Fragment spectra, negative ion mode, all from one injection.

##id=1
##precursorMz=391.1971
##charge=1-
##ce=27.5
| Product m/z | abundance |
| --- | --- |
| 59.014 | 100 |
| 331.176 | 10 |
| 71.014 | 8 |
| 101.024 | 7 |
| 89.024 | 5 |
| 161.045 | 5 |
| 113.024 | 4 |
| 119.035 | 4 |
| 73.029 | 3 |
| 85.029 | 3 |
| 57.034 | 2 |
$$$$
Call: The ion is C18H31O9-. Likely class: Fatty Acyls.
Fragment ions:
59.014 C2H3O2-
71.014 C3H3O2-
89.024 C3H5O3-
101.024 C4H5O3-
113.024 C5H5O3-
161.045 C6H9O5-
331.176 C16H27O7- (loss of C2H4O2)

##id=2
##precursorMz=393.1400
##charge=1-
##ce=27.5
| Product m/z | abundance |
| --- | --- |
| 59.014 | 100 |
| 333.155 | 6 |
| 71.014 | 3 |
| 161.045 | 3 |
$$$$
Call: Ion formula probably C16H25O11-.
Fragment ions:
59.014 C2H3O2-

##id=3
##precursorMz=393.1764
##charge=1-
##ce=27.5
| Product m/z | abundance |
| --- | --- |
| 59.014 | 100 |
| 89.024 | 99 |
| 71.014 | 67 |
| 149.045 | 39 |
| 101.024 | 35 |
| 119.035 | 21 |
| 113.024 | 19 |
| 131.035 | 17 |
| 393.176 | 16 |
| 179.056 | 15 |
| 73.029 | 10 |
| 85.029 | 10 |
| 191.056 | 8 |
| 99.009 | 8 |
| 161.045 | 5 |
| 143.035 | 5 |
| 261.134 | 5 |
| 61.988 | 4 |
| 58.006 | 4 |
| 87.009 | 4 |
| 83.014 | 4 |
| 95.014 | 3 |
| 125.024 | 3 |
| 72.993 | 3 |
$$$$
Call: The ion is C17H29O10-. Likely class: Fatty Acyls.
Fragment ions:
59.014 C2H3O2-
71.014 C3H3O2-
73.029 C3H5O2-
85.029 C4H5O2-
89.024 C3H5O3-
99.009 C4H3O3-
101.024 C4H5O3-
113.024 C5H5O3-
119.035 C4H7O4-
131.035 C5H7O4-
143.035 C6H7O4-
149.045 C5H9O5-
161.045 C6H9O5-
179.056 C6H11O6-
191.056 C7H11O6-
393.176 precursor

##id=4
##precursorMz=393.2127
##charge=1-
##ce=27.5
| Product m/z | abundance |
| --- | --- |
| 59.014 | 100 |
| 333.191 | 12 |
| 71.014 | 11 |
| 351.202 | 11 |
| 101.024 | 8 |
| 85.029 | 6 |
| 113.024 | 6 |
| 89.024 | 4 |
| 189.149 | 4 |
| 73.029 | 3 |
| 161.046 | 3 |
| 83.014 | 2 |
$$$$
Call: The ion is C18H33O9-. Likely class: Fatty Acyls.
Fragment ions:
59.014 C2H3O2-
71.014 C3H3O2-
85.029 C4H5O2-
89.024 C3H5O3-
101.024 C4H5O3-
113.024 C5H5O3-

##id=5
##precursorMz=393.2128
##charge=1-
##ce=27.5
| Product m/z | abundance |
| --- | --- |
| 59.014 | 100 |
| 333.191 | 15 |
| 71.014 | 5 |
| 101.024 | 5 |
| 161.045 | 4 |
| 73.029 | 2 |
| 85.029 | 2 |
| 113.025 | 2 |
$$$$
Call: The ion is C18H33O9-. Likely class: Fatty Acyls.
Fragment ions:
59.014 C2H3O2-
71.014 C3H3O2-
101.024 C4H5O3-

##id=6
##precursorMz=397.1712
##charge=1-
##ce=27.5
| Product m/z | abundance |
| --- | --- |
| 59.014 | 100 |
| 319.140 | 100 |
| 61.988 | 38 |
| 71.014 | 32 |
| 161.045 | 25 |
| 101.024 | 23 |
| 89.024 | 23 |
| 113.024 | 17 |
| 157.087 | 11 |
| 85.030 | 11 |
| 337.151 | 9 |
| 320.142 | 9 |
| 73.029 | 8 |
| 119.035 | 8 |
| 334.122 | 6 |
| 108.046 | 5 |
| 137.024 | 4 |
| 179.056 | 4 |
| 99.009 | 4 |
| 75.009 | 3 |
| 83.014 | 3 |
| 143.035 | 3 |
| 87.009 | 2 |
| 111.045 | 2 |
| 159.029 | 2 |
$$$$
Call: The ion is C16H29O11-.
Fragment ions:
59.014 C2H3O2-
71.014 C3H3O2-
73.029 C3H5O2-
85.030 C4H5O2-
89.024 C3H5O3-
101.024 C4H5O3-
113.024 C5H5O3-
119.035 C4H7O4-
137.024 C7H5O3-
157.087 C8H13O3-
161.045 C6H9O5-
319.140 C14H23O8- (loss of C2H6O3)
337.151 C14H25O9- (loss of C2H4O2)

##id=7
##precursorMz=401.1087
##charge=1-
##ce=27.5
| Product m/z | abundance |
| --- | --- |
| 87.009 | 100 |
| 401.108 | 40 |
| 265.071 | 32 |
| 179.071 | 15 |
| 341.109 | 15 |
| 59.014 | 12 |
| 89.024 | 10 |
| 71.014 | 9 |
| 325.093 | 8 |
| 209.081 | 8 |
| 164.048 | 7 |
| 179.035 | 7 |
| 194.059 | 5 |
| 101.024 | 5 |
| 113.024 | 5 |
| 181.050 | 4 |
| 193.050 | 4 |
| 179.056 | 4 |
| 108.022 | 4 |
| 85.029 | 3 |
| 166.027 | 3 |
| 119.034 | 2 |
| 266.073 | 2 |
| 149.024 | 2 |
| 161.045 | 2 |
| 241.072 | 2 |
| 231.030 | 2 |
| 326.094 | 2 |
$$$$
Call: The ion is C17H21O11-.
Fragment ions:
59.014 C2H3O2-
71.014 C3H3O2-
87.009 C3H3O3-
89.024 C3H5O3-
101.024 C4H5O3-
113.024 C5H5O3-
179.035 C9H7O4-
179.056 C6H11O6-
179.071 C10H11O3-
193.050 C10H9O4-
265.071 C13H13O6- (loss of C4H8O5)
325.093 C15H17O8- (loss of C2H4O3)
401.108 precursor

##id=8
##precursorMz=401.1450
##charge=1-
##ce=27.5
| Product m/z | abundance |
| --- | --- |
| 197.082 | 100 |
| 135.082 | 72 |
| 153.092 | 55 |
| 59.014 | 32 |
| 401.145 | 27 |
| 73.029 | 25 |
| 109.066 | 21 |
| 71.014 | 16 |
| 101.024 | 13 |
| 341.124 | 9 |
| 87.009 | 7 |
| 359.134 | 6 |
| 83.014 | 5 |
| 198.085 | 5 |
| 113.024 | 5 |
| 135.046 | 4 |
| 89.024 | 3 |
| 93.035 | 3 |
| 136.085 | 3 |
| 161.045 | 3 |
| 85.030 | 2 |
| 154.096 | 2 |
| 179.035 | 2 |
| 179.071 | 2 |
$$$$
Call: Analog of Deoxyloganic acid (Not validated) (CC1CCC2C(C(=O)O)=COC(OC3OC(CO)C(O)C(O)C3O)C12); mass difference +42.0106, +C2H2O. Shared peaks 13, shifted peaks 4. So [M-H]- of C18H26O10. Most simply an acetyl group added, position undetermined. The scaffold is a hypothesis.
Fragment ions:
59.014 C2H3O2-
71.014 C3H3O2-
83.014 C4H3O2-
85.030 C4H5O2-
87.009 C3H3O3-
89.024 C3H5O3-
93.035 C6H5O-
101.024 C4H5O3-
109.066 C7H9O-
113.024 C5H5O3-
135.046 C8H7O2-
135.082 C9H11O-
153.092 C9H13O2-
161.045 C6H9O5-
179.071 C10H11O3-
197.082 C10H13O4-
401.145 precursor

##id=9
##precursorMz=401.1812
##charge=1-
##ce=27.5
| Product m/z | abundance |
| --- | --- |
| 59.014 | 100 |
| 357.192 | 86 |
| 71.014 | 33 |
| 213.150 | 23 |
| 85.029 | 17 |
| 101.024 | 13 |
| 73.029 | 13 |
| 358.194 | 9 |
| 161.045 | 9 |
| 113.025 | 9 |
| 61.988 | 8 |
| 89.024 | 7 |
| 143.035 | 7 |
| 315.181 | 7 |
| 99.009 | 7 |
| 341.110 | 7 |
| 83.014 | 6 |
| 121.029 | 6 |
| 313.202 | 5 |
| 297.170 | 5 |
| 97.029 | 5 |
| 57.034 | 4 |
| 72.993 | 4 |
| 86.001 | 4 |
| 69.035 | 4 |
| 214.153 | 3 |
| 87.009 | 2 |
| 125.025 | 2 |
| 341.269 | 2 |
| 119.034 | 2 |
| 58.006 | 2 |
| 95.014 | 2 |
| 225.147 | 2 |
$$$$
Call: Likely formula C19H30O9 ([M-H]-, ion C19H29O9-).
Fragment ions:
57.034 C3H5O-
59.014 C2H3O2-
71.014 C3H3O2-
73.029 C3H5O2-
83.014 C4H3O2-
85.029 C4H5O2-
89.024 C3H5O3-
97.029 C5H5O2-
99.009 C4H3O3-
101.024 C4H5O3-
113.025 C5H5O3-
121.029 C7H5O2-
143.035 C6H7O4-
161.045 C6H9O5-
213.150 C12H21O3- (loss of C7H8O6)
313.202 C17H29O5- (loss of C2O4)
315.181 C16H27O6- (loss of C3H2O3)
357.192 C18H29O7- (loss of CO2)

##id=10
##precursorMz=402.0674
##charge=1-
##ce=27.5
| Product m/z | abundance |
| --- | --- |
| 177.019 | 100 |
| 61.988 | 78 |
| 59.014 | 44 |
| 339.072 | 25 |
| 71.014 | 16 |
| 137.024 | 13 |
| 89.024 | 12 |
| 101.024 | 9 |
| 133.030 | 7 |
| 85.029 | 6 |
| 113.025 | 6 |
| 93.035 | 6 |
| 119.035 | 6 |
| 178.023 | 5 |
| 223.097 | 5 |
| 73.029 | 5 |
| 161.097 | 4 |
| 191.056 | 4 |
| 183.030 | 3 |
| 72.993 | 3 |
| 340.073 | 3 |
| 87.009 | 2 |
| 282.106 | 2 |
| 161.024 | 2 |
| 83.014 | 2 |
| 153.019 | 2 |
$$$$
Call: Ion formula probably C15H16NO12-.
Fragment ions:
59.014 C2H3O2-
71.014 C3H3O2-
73.029 C3H5O2-
85.029 C4H5O2-
89.024 C3H5O3-
93.035 C6H5O-
101.024 C4H5O3-
113.025 C5H5O3-
119.035 C4H7O4-
133.030 C8H5O2-
137.024 C7H5O3-
177.019 C9H5O4-
223.097 C12H15O4- (loss of C3HNO8)

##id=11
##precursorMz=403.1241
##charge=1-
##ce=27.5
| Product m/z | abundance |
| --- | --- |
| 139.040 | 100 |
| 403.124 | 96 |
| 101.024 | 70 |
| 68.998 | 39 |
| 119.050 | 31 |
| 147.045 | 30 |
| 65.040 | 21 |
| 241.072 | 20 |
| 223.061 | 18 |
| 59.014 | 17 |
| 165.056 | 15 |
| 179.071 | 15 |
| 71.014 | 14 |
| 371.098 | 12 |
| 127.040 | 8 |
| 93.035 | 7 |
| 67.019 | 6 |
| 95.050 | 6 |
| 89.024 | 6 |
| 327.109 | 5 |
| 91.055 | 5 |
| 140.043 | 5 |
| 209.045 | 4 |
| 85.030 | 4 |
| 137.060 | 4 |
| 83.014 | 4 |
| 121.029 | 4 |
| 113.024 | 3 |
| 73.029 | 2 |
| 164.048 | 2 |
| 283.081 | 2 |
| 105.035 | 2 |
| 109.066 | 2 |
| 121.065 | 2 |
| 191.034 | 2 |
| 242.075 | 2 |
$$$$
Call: [M-H]- of 11-Methylforsythide (C17H24O11); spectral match. C1=C(C(=O)OC)C2CCC(C(=O)O)C2C(OC2OC(CO)C(O)C(O)C2O)O1 Isomers are not excluded.
Fragment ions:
59.014 C2H3O2-
65.040 C5H5-
67.019 C4H3O-
68.998 C3HO2-
71.014 C3H3O2-
73.029 C3H5O2-
83.014 C4H3O2-
85.030 C4H5O2-
89.024 C3H5O3-
91.055 C7H7-
93.035 C6H5O-
95.050 C6H7O-
101.024 C4H5O3-
109.066 C7H9O-
113.024 C5H5O3-
119.050 C8H7O-
121.029 C7H5O2-
121.065 C8H9O-
127.040 C6H7O3-
137.060 C8H9O2-
139.040 C7H7O3-
147.045 C9H7O2-
165.056 C9H9O3-
179.071 C10H11O3-
209.045 C10H9O5- (loss of C7H14O6)
223.061 C11H11O5- (loss of C6H12O6)
241.072 C11H13O6- (loss of C6H10O5)
327.109 C15H19O8- (loss of C2H4O3)
403.124 precursor

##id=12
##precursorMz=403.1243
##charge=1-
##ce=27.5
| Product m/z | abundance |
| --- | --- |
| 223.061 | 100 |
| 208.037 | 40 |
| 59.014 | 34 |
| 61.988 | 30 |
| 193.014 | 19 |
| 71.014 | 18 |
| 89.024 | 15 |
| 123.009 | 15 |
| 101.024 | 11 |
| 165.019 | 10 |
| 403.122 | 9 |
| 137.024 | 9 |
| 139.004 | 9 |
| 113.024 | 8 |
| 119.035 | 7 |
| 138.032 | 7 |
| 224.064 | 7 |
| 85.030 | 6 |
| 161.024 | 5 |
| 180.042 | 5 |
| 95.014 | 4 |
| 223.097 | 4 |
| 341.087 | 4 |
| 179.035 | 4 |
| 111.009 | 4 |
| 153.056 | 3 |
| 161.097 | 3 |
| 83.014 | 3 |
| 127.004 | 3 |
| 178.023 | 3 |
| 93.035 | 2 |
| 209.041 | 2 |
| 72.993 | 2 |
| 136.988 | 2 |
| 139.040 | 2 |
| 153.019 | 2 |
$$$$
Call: The ion is C17H23O11-.
Fragment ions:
59.014 C2H3O2-
71.014 C3H3O2-
85.030 C4H5O2-
89.024 C3H5O3-
95.014 C5H3O2-
101.024 C4H5O3-
113.024 C5H5O3-
119.035 C4H7O4-
137.024 C7H5O3-
161.024 C9H5O3-
165.019 C8H5O4-
193.014 C9H5O5-
208.037 C10H8O5-•
223.061 C11H11O5- (loss of C6H12O6)
403.122 precursor

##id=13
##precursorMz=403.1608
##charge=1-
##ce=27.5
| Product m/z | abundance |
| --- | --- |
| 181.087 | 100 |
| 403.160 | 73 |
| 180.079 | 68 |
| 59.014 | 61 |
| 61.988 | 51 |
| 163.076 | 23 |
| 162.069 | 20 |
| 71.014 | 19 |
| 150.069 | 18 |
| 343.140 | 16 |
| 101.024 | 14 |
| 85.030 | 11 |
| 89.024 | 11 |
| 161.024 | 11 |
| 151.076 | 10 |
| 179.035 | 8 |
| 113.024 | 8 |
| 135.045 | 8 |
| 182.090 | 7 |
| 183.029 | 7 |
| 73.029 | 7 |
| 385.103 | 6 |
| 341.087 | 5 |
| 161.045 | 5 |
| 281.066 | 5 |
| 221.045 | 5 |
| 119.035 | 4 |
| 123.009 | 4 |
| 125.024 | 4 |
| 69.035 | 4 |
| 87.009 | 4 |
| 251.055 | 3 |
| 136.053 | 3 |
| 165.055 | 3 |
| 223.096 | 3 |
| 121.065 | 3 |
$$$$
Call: The ion is C18H27O10-.
Fragment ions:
59.014 C2H3O2-
71.014 C3H3O2-
73.029 C3H5O2-
85.030 C4H5O2-
89.024 C3H5O3-
101.024 C4H5O3-
113.024 C5H5O3-
119.035 C4H7O4-
135.045 C8H7O2-
150.069 C9H10O2-•
151.076 C9H11O2-
161.024 C9H5O3-
161.045 C6H9O5-
162.069 C10H10O2-•
163.076 C10H11O2-
179.035 C9H7O4-
180.079 C10H12O3-•
181.087 C10H13O3-
183.029 C8H7O5-
221.045 C11H9O5- (loss of C7H18O5)
343.140 C16H23O8- (loss of C2H4O2)
403.160 precursor

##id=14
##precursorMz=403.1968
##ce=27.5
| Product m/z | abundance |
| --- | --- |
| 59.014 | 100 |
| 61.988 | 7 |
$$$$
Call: Unknown.

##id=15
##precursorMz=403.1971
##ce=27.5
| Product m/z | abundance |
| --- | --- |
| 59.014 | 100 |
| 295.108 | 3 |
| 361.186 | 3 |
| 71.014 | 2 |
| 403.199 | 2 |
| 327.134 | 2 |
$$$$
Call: Unassigned.

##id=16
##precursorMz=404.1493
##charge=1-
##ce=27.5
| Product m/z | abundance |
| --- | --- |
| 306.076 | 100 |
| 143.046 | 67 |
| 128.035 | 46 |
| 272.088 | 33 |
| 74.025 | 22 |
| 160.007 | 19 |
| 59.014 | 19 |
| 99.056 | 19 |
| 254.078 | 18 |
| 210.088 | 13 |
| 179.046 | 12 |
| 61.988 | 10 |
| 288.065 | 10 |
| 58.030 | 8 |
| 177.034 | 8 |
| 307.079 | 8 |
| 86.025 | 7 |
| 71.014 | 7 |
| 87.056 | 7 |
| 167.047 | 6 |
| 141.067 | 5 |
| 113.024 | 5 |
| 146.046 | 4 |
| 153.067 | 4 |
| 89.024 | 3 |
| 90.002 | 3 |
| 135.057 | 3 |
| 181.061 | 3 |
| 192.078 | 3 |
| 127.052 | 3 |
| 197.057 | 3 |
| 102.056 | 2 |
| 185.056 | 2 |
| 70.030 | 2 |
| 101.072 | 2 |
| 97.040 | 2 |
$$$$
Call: The ion is C16H26N3O7S-. Likely class: Carboxylic acids and derivatives.
Fragment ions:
58.030 C2H4NO-
59.014 C2H3O2-
71.014 C3H3O2-
74.025 C2H4NO2-
86.025 C3H4NO2-
87.056 C3H7N2O-
99.056 C4H7N2O-
113.024 C5H5O3-
128.035 C5H6NO3-
141.067 C6H9N2O2-
143.046 C5H7N2O3-
160.007 C5H6NO3S-
167.047 C7H7N2O3-
177.034 C5H9N2O3S-
179.046 C8H7N2O3-
210.088 C9H12N3O3- (loss of C7H14O4S)
254.078 C10H12N3O5- (loss of C6H14O2S)
306.076 C10H16N3O6S- (loss of C6H10O)

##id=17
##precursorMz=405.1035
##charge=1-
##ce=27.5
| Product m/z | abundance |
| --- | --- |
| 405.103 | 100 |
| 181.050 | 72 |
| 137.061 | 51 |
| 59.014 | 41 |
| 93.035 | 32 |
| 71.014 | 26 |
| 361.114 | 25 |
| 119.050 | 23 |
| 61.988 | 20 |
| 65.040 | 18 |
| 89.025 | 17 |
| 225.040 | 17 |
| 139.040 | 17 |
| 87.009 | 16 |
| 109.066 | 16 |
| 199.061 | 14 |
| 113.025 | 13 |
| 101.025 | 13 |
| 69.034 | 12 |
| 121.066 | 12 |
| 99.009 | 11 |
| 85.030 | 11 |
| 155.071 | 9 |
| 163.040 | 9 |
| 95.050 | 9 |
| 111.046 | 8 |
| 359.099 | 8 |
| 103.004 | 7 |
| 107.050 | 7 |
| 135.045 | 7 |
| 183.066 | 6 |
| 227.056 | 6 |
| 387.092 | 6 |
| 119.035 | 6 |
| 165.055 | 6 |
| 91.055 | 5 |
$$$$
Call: The ion is C16H21O12-. Likely class: Prenol lipids.
Fragment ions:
59.014 C2H3O2-
65.040 C5H5-
69.034 C4H5O-
71.014 C3H3O2-
85.030 C4H5O2-
87.009 C3H3O3-
89.025 C3H5O3-
91.055 C7H7-
93.035 C6H5O-
95.050 C6H7O-
99.009 C4H3O3-
101.025 C4H5O3-
103.004 C3H3O4-
107.050 C7H7O-
109.066 C7H9O-
111.046 C6H7O2-
113.025 C5H5O3-
119.035 C4H7O4-
119.050 C8H7O-
121.066 C8H9O-
135.045 C8H7O2-
137.061 C8H9O2-
139.040 C7H7O3-
155.071 C8H11O3-
163.040 C9H7O3-
181.050 C9H9O4-
199.061 C9H11O5-
225.040 C10H9O6- (loss of C6H12O6)
227.056 C10H11O6- (loss of C6H10O6)
359.099 C15H19O10- (loss of CH2O2)
361.114 C15H21O10- (loss of CO2)
405.103 precursor

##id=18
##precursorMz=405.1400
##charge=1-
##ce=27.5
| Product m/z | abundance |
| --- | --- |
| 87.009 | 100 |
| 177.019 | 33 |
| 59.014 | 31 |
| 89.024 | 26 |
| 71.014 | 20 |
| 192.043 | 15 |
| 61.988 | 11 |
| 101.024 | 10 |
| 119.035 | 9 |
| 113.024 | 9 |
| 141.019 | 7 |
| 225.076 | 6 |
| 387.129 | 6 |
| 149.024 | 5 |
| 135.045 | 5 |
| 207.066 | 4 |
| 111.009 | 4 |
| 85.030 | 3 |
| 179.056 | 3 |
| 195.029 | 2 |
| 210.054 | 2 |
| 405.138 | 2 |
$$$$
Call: The ion is C17H25O11-.
Fragment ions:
59.014 C2H3O2-
71.014 C3H3O2-
87.009 C3H3O3-
89.024 C3H5O3-
101.024 C4H5O3-
113.024 C5H5O3-
119.035 C4H7O4-
135.045 C8H7O2-
141.019 C6H5O4-
149.024 C8H5O3-
177.019 C9H5O4-
192.043 C10H8O4-•
405.138 precursor

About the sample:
Organism listed for the study: Forsythia viridissima
Instrument: Q Exactive
Dataset: Reference metabolome of Forsythia viridissima, several tissues, redundant spectra removed
